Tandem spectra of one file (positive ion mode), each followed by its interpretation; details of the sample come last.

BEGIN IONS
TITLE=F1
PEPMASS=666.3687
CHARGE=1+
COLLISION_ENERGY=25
215.1430 17
223.0515 33
241.1947 10
271.2046 44 C12H24FN6+
279.1129 47
335.1765 61 C21H23N2O2+
433.1524 48
453.1212 53 C23H14FN8O2+
509.1839 225 C27H22FN8O2+
565.2457 116 C31H30FN8O2+
621.3089 999 C35H38FN8O2+ (C2H7N lost)
666.3669 11 precursor
END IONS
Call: C37H45FN9O2+ fits the precursor and fragments; [M+H]+ of C37H44FN9O2. Structure not assigned. RT 5.0 min.

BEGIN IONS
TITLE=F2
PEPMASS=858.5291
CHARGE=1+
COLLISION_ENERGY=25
79.0546 70 C6H7+
81.0702 77 C6H9+
86.0963 45 C5H12N+
91.0546 84 C7H7+
93.0700 101 C7H9+
95.0859 59 C7H11+
105.0699 49 C8H9+
117.0695 47 C9H9+
119.0854 75 C9H11+
121.1010 45 C9H13+
131.0855 50 C10H11+
145.1010 57 C11H13+
184.0727 999 C9H12O4+•
227.8279 53
301.2370 47 C17H33O4+
359.2570 498
385.2723 653 C18H42O6P+
675.4629 59
END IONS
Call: Composition C48H77NO10P+; not identified further. Class: Glycerophospholipids. (p = 0.98). RT 5.0 min.

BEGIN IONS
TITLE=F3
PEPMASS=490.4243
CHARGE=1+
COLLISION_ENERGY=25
165.0907 999 C10H13O2+
179.1062 14
205.1226 24
301.2320 14
361.1927 17
417.2546 20
429.3704 45
473.3156 19
END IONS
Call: Composition C31H56NO3+; not identified further. Class: Prenol lipids. (p = 0.96). RT 5.0 min.

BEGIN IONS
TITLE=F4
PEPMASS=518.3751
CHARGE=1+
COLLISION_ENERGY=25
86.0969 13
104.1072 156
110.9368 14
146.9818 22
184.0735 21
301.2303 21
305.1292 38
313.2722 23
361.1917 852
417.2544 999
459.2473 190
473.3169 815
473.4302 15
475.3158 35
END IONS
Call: No annotation. RT 5.2 min.

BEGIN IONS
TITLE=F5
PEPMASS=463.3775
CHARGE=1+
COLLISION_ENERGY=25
83.0860 87 C6H11+
85.1015 160 C6H13+
109.0650 106 C7H9O+
111.1167 83 C8H15+
123.0806 81 C8H11O+
127.0751 555 C7H11O2+
139.0755 712 C8H11O2+
167.0696 93
177.0906 232 C11H13O2+
301.2335 259
301.2897 88 C22H37+
319.2998 277 C22H39O+
347.3287 351
373.3071 91
417.3709 360
427.3604 100
445.3670 999 C29H49O3+ (H2O lost)
463.3777 859 precursor
END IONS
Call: Ion formula probably C29H51O4+. (p = 0.58). RT 5.2 min.
Ranked candidates for C29H50O4 [M+H]+: Alpha-Tocospiro A, CC(=O)C1(O)C(C)=C(C)C(=O)C12CCC(C)(CCCC(C)CCCC(C)CCCC(C)C)O2 (24%); CC(=O)C12OC(C)(CCCC(C)CCCC(C)CCCC(C)C)CCC1(O)C(=O)C(C)=C2C (7%); CC1=C(C)C(=O)C2(C)OC(C)(CCCC(C)CCCC(C)CCCC(C)C)CCC2(O)C1=O (5%); CC1=C(C)C(=O)C2(CCC(C)(O)CCCC(C)CCCC(C)CCCC(C)C)OC2(C)C1=O (5%); CC1=C(C)C(=O)C2(CCC(C)(CCCC(C)CCCC(C)CCCC(C)C)O2)C(C)(O)C1=O (5%); other (54%)

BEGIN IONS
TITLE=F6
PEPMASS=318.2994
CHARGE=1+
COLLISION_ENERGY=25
182.2043 17
256.2635 149 C16H34NO+ (C2H6O2 lost)
312.0091 17
318.2998 999 precursor
END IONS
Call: Composition C18H40NO3+; not identified further. Class: Organonitrogen compounds. (p = 1.00). RT 5.4 min.

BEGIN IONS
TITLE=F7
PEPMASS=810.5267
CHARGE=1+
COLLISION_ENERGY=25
81.0705 27
86.0972 53 C5H12N+
93.0705 14
95.0862 17
104.1074 12
107.0861 16
124.9999 17
146.9812 14
159.1168 12
184.0730 999 C5H15NO4P+
228.2851 14
301.2190 15
335.2566 75
337.2725 201
359.2578 104 C23H35O3+
361.2728 35
627.4598 43 C32H68O9P+
751.4479 22
END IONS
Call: C44H77NO10P+; most likely C44H76NO10P as [M+H]+. No structure assigned. Class: Glycerophospholipids. (p = 0.97). RT 5.5 min.

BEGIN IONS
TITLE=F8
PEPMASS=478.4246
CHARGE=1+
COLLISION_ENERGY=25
75.0160 29
88.1124 62 C5H14N+
102.1278 56 C6H16N+
105.9117 30
137.0596 999 C8H9O2+
138.8706 28
228.2585 30
337.2740 164 C21H37O3+
417.3725 469 C28H49O2+ (C2H7NO lost)
453.3289 35
END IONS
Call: Ion formula probably C30H56NO3+. (p = 0.77). RT 5.7 min.

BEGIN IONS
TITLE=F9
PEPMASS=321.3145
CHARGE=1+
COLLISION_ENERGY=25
81.0704 151 C6H9+
83.0860 209 C6H11+
85.1014 41 C6H13+
95.0859 187 C7H11+
97.1015 194 C7H13+
109.1014 147 C8H13+
111.0802 27 C7H11O+
111.1169 122 C8H15+
121.1010 78 C9H13+
123.1167 76 C9H15+
125.1323 48 C9H17+
135.1168 90 C10H15+
137.1324 40 C10H17+
149.1322 65 C11H17+
163.1477 31 C12H19+
177.1637 24 C13H21+
303.3041 278 C22H39+ (H2O lost)
321.3145 999 precursor
END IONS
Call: Composition C22H41O+; not identified further. Class: Fatty Acyls. (p = 1.00). RT 5.8 min.

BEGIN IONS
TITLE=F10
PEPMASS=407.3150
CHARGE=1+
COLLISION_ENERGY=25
81.0703 135 C6H9+
83.0496 51 C5H7O+
83.0861 74 C6H11+
85.1015 115 C6H13+
87.0444 35
95.0858 159 C7H11+
97.1015 37
109.0649 999 C7H9O+
109.1014 78 C8H13+
111.0441 46 C6H7O2+
123.0807 42 C8H11O+
123.1171 46 C9H15+
133.0645 25
151.0751 566 C9H11O2+
169.0873 25
239.2374 32
325.2732 37
361.3277 95
END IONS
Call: Composition C25H43O4+; not identified further. (p = 0.92). RT 5.8 min.

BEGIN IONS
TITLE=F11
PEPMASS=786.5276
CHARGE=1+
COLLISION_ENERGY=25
81.0702 37
86.0968 38
88.1124 15
93.0700 22
95.0858 32
109.1010 19
121.1009 24
123.1168 14
124.9998 21
135.1164 15
163.1480 15
184.0730 999 C5H15NO4P+
197.0800 51
243.2107 23
301.2316 20
335.2574 352 C21H35O3+
337.2727 507
645.4855 18
END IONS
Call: Lipid PS 36:3 (C42H76NO10P, [M+H]+); chains and positions are not fixed. (p = 0.96). RT 5.8 min.

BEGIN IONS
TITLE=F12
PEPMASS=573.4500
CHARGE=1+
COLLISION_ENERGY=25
93.0702 112 C7H9+
95.0495 195 C6H7O+
95.0860 144 C7H11+
109.0652 121 C7H9O+
109.1013 632 C8H13+
121.1013 106 C9H13+
127.1116 161 C8H15O+
135.0803 308 C9H11O+
161.0570 401
165.1272 282 C11H17O+
191.1428 512 C13H19O+
207.1377 275 C13H19O2+
257.1889 187
281.1897 119 C20H25O+
299.1999 999 C20H27O2+
387.2844 149
515.3704 142
555.4390 111
END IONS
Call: Composition C36H61O5+; not identified further. (p = 0.98). RT 5.8 min.
Ranked candidates for C36H60O5 [M+H]+: CCCCCCCCCCCCCCCC(=O)OC1C(=O)C2C(C)(C)CCCC2(C)C(O)(CCc2ccoc2)C1C (in silico) (6%); C=C1CC2OC2C(C)(O)CCC2C1COC2(C=CC=C(C)C)COC(=O)CCCCCCCCCCCCCCC (4%); other (90%)

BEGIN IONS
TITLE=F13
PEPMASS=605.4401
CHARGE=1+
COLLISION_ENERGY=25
81.0704 226 C6H9+
83.0495 211 C5H7O+
95.0495 467 C6H7O+
95.0860 279 C7H11+
109.1015 317 C8H13+
121.1012 741 C9H13+
135.0803 192 C9H11O+
135.1165 187 C10H15+
151.0748 188 C9H11O2+
165.1272 240 C11H17O+
191.1428 255 C13H19O+
193.0856 333 C11H13O3+
207.1376 179 C13H19O2+
271.1682 353
313.1794 999 C20H25O3+
331.1888 536
569.4186 769 C36H57O5+ (2 H2O lost)
587.4340 394 C36H59O6+ (H2O lost)
END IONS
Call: Composition C36H61O7+; not identified further. (p = 0.98). RT 5.8 min.

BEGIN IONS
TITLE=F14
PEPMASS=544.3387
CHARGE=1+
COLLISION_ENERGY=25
86.0969 60 C5H12N+
104.1073 196 C5H14NO+
146.9814 68
184.0731 999 C5H15NO4P+
339.2872 25
485.2625 213
526.3302 24
544.3361 114 precursor
END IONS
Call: Lipid LPC 20:4 (C28H50NO7P, [M+H]+); chains and positions are not fixed. (p = 0.90). RT 5.9 min.

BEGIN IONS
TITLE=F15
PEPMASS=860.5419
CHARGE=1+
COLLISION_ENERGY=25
79.0547 69 C6H7+
81.0703 74 C6H9+
91.0546 92 C7H7+
93.0702 86 C7H9+
95.0860 76 C7H11+
105.0702 71 C8H9+
119.0856 98 C9H11+
121.1013 58 C9H13+
129.0545 54 C6H9O3+
131.0856 65 C10H11+
133.1010 59 C10H13+
184.0730 68 C5H15NO4P+
203.1794 89 C15H23+
269.2262 65 C20H29+
361.2728 775
385.2730 999
677.4770 80
801.4612 72
END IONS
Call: Composition C48H79NO10P+; not identified further. Class: Glycerophospholipids. (p = 0.98). RT 5.9 min.

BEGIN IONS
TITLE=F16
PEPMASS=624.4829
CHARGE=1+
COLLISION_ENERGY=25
81.0704 143 C6H9+
83.0496 155 C5H7O+
85.1016 91 C6H13+
95.0495 256 C6H7O+
95.0860 155 C7H11+
104.1074 161
107.0856 137 C8H11+
109.1012 297 C8H13+
111.1168 157 C8H15+
119.0857 90 C9H11+
121.1014 114 C9H13+
123.1169 347 C9H15+
165.0908 999 C10H13O2+
165.1269 311 C11H17O+
184.0737 292 C9H12O4+•
191.1426 94 C13H19O+
325.2735 93 C20H37O3+
431.3887 475 C29H51O2+
END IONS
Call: Precursor ion composition C36H66NO7+; no structure assigned. RT 5.9 min.

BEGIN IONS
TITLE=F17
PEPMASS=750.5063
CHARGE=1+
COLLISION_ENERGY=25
86.0969 36
88.1125 46 C5H14N+
124.9998 18
184.0730 999 C5H15NO4P+
226.7937 10
301.2249 12
415.1726 21
416.1811 22
471.2344 12
472.2395 23
527.2976 11
528.3005 21
750.5082 65 precursor
END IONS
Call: PC 34:6, C42H72NO8P, [M+H]+; phosphatidylcholine by its class-specific fragments. RT 5.9 min.

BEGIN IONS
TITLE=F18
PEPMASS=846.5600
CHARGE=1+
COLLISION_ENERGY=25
81.0698 13
86.0968 115 C5H12N+
95.0855 15
100.1122 31
146.9816 65 C2H5NaO4P+
184.0730 232
547.4697 11
549.4852 35
573.4882 34
575.5023 34
601.5148 12
645.4822 13
661.4805 13
662.4835 47
663.4934 999
786.4705 15
787.4846 494
846.5566 221 precursor
END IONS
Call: Lipid PC 38:5;O (C46H82NO9P, [M+Na]+); chains and positions are not fixed. (p = 0.92). RT 5.9 min.

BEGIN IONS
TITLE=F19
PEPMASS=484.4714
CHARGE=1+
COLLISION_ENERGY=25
88.0759 6
102.0915 6
121.1124 13
121.1235 6
228.2318 349 C14H30NO+
246.2424 15 C14H32NO2+
255.2316 24 C16H31O2+
256.2628 32 C16H34NO+
283.2625 276 C18H35O2+
484.4714 999 precursor
END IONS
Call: Ion formula probably C30H62NO3+. (p = 0.75). RT 6.0 min.

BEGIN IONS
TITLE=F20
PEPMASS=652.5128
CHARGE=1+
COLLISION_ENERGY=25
81.0701 33
89.0601 41
93.0703 22
95.0495 53 C6H7O+
102.1279 999 C6H16N+
107.0857 29
109.0651 33
109.1013 67 C8H13+
111.1169 33
121.0651 26
123.1168 68 C9H15+
125.0599 27
133.0860 23
135.0808 66 C9H11O+
165.1275 55 C11H17O+
184.0733 59
301.2210 65
429.9307 22
END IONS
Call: Level 4: C38H70NO7+. RT 6.0 min.

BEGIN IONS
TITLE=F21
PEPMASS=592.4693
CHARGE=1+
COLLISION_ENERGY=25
86.0968 33
104.1072 999 C5H14NO+
109.1014 15
124.9998 26
184.0729 108 C5H15NO4P+
301.2315 24
334.2406 27
574.4525 29
592.4698 535 precursor
END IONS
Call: Lipid LPC O-24:1 (C32H66NO6P, [M+H]+); chains and positions are not fixed. (p = 0.94). RT 6.2 min.

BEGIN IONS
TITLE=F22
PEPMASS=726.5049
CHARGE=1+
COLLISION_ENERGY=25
86.0968 44 C5H12N+
88.1123 14
102.1276 22
124.9996 28
184.0730 999 C5H15NO4P+
228.2061 12
726.5067 43 precursor
END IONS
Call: phosphatidylcholine; PC 32:4; C40H72NO8P; [M+H]+. Only the total of carbons and double bonds is known. RT 6.2 min.

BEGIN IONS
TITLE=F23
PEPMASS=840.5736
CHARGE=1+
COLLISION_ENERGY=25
81.0700 23
86.0967 59 C5H12N+
93.0697 18
95.0855 33
117.0698 14
119.0851 17
124.9994 29
133.1002 14
147.1162 15
184.0730 999 C5H15NO4P+
185.0763 55
186.0771 20
203.1784 26
337.2728 367
361.2731 202 C23H37O3+
657.4957 23
781.4802 26
806.5507 18
END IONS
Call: C46H83NO10P+; most likely C46H82NO10P as [M+H]+. No structure assigned. Class: Glycerophospholipids. (p = 0.92). RT 6.2 min.

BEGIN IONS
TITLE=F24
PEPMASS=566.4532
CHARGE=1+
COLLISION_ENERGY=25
86.0969 44 C5H12N+
104.1072 999 C5H14NO+
125.0000 21
184.0732 106 C5H15NO4P+
566.4535 535 precursor
END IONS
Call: Composition C30H65NO6P+; not identified further. Class: Glycerophospholipids. (p = 1.00). RT 6.2 min.

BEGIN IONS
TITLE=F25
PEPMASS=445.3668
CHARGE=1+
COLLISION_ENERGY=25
81.0703 219 C6H9+
83.0860 355 C6H11+
85.1013 221 C6H13+
95.0855 276 C7H11+
97.1012 291 C7H13+
109.1013 226 C8H13+
111.1172 279 C8H15+
123.1170 220 C9H15+
139.0751 999 C8H11O2+
163.1472 220
165.0547 214 C9H9O3+
165.0917 251 C10H13O2+
193.0856 292 C11H13O3+
226.7749 283
289.2873 260
307.2969 261
417.3723 236 C28H49O2+ (CO lost)
445.3687 655 precursor
END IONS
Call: Composition C29H49O3+; not identified further. (p = 0.98). RT 6.3 min.

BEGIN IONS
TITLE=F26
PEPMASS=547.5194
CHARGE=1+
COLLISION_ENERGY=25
95.0859 16
104.1071 33
104.9988 12
133.1681 12
144.8963 12
184.0735 29
210.1849 999 C13H24NO+
227.2116 334 C13H27N2O+
301.2179 12
332.6925 13
488.2794 35
529.5056 14
530.4936 81 C35H64NO2+ (NH3 lost)
547.5156 63 precursor
END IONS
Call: Formula only (level 4): ion C35H67N2O2+; adduct uncertain. RT 6.3 min.

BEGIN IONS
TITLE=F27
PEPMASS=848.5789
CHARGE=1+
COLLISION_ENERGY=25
81.0701 10
86.0968 53 C5H12N+
95.0856 14
104.1069 11
109.1013 12
124.9995 19
184.0729 999 C5H15NO4P+
549.4855 10
551.5004 34
575.5024 87 C37H67O4+
577.5148 13
665.5084 39
789.5012 28
830.5676 63 C48H81NO8P+ (H2O lost)
848.5674 50
END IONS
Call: C48H83NO9P+; most likely C48H82NO9P as [M+H]+. No structure assigned. Class: Glycerophospholipids. (p = 0.90). RT 6.5 min.

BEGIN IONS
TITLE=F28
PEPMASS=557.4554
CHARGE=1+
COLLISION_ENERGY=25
81.0702 134 C6H9+
93.0699 107 C7H9+
95.0858 286 C7H11+
107.0855 81 C8H11+
109.0648 145 C7H9O+
109.1015 299 C8H13+
119.0850 101 C9H11+
123.1163 73 C9H15+
135.0799 152 C9H11O+
137.0959 667 C9H13O+
163.1120 82 C11H15O+
191.1426 413 C13H19O+
239.2362 114
283.2051 479 C20H27O+
301.2090 113
301.2457 91
539.4425 204
557.4579 999 precursor
END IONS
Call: Composition C36H61O4+; not identified further. (p = 0.98). RT 6.5 min.

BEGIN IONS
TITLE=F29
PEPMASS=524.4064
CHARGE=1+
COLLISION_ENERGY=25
75.0447 60 C3H7O2+
85.1014 38
86.0969 63 C5H12N+
97.1013 12
98.9843 36
104.1072 781 C5H14NO+
124.9997 18
142.0262 17
155.0103 23
173.0206 33
184.0730 999 C5H15NO4P+
258.1093 30
267.2097 13
301.2319 19
341.3033 32
383.3865 28
481.3665 75 C25H54O6P+ (C2H5N lost)
506.3585 143
END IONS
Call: C27H59NO6P+; most likely C27H58NO6P as [M+H]+. No structure assigned. Class: Glycerophospholipids. (p = 0.93). RT 6.5 min.

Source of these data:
Species: Mus musculus
Instrument: Thermo Q Exactive Plus Orbitrap
Study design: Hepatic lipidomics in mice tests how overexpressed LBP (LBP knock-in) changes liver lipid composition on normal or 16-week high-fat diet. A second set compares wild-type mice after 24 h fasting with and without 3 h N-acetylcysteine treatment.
Genotype: wild type
Material: liver
Time: 3 h NAC
Treatment: 24 h fasting then N-acetylcysteine
Method: positive mode, reversed phase C18
Study: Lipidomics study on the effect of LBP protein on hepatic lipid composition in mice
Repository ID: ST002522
